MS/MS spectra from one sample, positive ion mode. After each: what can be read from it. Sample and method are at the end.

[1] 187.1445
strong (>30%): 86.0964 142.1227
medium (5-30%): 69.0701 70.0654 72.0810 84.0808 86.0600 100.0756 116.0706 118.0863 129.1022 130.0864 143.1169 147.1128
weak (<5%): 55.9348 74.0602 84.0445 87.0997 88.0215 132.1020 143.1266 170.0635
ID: Ion formula probably C9H19N2O2+. Estimated probability 0.78. Retention time: 0.5 min.
Peaks: m/z 69.0701 C5H9+; m/z 70.0654 C4H8N+; m/z 72.0810 C4H10N+; m/z 74.0602 C3H8NO+; m/z 84.0445 C4H6NO+; m/z 84.0808 C5H10N+; m/z 86.0600 C4H8NO+; m/z 86.0964 C5H12N+; m/z 100.0756 C5H10NO+; m/z 116.0706 C5H10NO2+; m/z 118.0863 C5H12NO2+; m/z 129.1022 C6H13N2O+; m/z 130.0864 C6H12NO2+; m/z 142.1227 C8H16NO+; m/z 143.1169 C7H15N2O+; m/z 147.1128 C6H15N2O2+

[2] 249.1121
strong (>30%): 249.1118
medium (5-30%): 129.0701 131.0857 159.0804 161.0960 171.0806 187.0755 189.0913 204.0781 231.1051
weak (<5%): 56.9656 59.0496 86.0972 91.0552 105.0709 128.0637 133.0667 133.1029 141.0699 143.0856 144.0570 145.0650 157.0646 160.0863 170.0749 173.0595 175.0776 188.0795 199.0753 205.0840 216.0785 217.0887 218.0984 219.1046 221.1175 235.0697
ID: Ion formula C14H17O4+; adduct and structure open. Estimated probability 1.00. Retention time: 2.6 min.
Peaks: m/z 59.0496 C3H7O+; m/z 91.0552 C7H7+; m/z 105.0709 C8H9+; m/z 129.0701 C10H9+; m/z 131.0857 C10H11+; m/z 141.0699 C11H9+; m/z 143.0856 C11H11+; m/z 144.0570 C10H8O+•; m/z 145.0650 C10H9O+; m/z 157.0646 C11H9O+; m/z 159.0804 C11H11O+; m/z 161.0960 C11H13O+; m/z 171.0806 C12H11O+; m/z 173.0595 C11H9O2+; m/z 187.0755 C12H11O2+; m/z 189.0913 C12H13O2+; m/z 199.0753 C13H11O2+; m/z 204.0781 C12H12O3+•; m/z 216.0785 C13H12O3+•; m/z 221.1175 C13H17O3+; m/z 249.1118 C14H17O4+ (precursor)

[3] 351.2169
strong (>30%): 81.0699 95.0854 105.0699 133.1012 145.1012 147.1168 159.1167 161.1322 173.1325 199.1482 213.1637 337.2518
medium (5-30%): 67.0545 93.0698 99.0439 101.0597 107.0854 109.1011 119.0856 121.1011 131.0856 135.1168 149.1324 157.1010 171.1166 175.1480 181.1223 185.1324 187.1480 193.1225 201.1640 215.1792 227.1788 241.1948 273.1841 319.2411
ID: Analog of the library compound (CC1=CC(=O)C(=O)C(C)CC(CO)C(C)CC2C=C(C)C2CC1); mass difference +31.9898, +O2. (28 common, 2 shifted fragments) That gives C20H30O5 ([M+H]+). The scaffold is a hypothesis. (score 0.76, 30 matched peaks). Retention time: 4.2 min.
Peaks: m/z 67.0545 C5H7+; m/z 81.0699 C6H9+; m/z 93.0698 C7H9+; m/z 95.0854 C7H11+; m/z 99.0439 C5H7O2+; m/z 101.0597 C5H9O2+; m/z 105.0699 C8H9+; m/z 107.0854 C8H11+; m/z 109.1011 C8H13+; m/z 119.0856 C9H11+; m/z 121.1011 C9H13+; m/z 131.0856 C10H11+; m/z 133.1012 C10H13+; m/z 135.1168 C10H15+; m/z 145.1012 C11H13+; m/z 147.1168 C11H15+; m/z 149.1324 C11H17+; m/z 157.1010 C12H13+; m/z 159.1167 C12H15+; m/z 161.1322 C12H17+; m/z 171.1166 C13H15+; m/z 173.1325 C13H17+; m/z 175.1480 C13H19+; m/z 181.1223 C11H17O2+; m/z 185.1324 C14H17+; m/z 187.1480 C14H19+; m/z 193.1225 C12H17O2+; m/z 199.1482 C15H19+; m/z 201.1640 C15H21+; m/z 213.1637 C16H21+; m/z 227.1788 C17H23+

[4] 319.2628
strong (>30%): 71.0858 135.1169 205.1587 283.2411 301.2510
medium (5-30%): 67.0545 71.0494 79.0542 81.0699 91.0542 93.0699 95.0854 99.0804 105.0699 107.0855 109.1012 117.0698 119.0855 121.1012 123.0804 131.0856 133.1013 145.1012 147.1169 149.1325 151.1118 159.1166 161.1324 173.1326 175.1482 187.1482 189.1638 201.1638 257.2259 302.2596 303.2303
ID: Ion C21H35O2+, likely [M+H]+ of C21H34O2; structure open. Estimated probability 0.76. Retention time: 5.4 min.
Possible structures for C21H34O2 [M+H]+ (probability): 23% 3alpha-hydroxy-5alpha-pregnan-20-one, CC(=O)C1CCC2C3CCC4CC(O)CCC4(C)C3CCC12C; 5% CC12CCC3C(CCC4CC(O)CCC43C)C1CCC2C=CO (in silico); 72% something else
Peaks: m/z 67.0545 C5H7+; m/z 71.0494 C4H7O+; m/z 71.0858 C5H11+; m/z 79.0542 C6H7+; m/z 81.0699 C6H9+; m/z 91.0542 C7H7+; m/z 93.0699 C7H9+; m/z 95.0854 C7H11+; m/z 99.0804 C6H11O+; m/z 105.0699 C8H9+; m/z 107.0855 C8H11+; m/z 109.1012 C8H13+; m/z 117.0698 C9H9+; m/z 119.0855 C9H11+; m/z 121.1012 C9H13+; m/z 123.0804 C8H11O+; m/z 131.0856 C10H11+; m/z 133.1013 C10H13+; m/z 135.1169 C10H15+; m/z 145.1012 C11H13+; m/z 147.1169 C11H15+; m/z 149.1325 C11H17+; m/z 151.1118 C10H15O+; m/z 159.1166 C12H15+; m/z 161.1324 C12H17+; m/z 173.1326 C13H17+; m/z 175.1482 C13H19+; m/z 187.1482 C14H19+; m/z 189.1638 C14H21+; m/z 201.1638 C15H21+; m/z 205.1587 C14H21O+; m/z 257.2259 C19H29+; m/z 283.2411 C21H31+; m/z 301.2510 C21H33O+; m/z 302.2596 C21H34O+•; m/z 303.2303 C20H31O2+

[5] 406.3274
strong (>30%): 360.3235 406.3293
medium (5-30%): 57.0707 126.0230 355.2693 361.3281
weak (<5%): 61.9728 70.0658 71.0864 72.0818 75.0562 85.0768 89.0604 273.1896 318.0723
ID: Ion C23H45NNaO3+, likely [M+Na]+ of C23H45NO3; structure open. Another ion of the same compound would help confirm this. Estimated probability 0.90. Retention time: 5.9 min.
Peaks: m/z 57.0707 C4H9+; m/z 71.0864 C5H11+; m/z 360.3235 C22H43NNaO+; m/z 406.3293 C23H45NNaO3+ (precursor)

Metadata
Organism: Mus musculus
Instrument: Q-Exactive
Preparation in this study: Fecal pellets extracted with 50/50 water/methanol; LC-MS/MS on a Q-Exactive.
Latitude and longitude as deposited: 32.84 N, 117.26 W
Dose: 6 weeks
Material: feces
Treatment: room air control
Medium: high-fat diet
Setting: On counter
Extract: 50/50 water/methanol
Cage: 8
Time: collection 6
Genotype: LDLR knockout
Data set: Mouse Fecal Metabolites
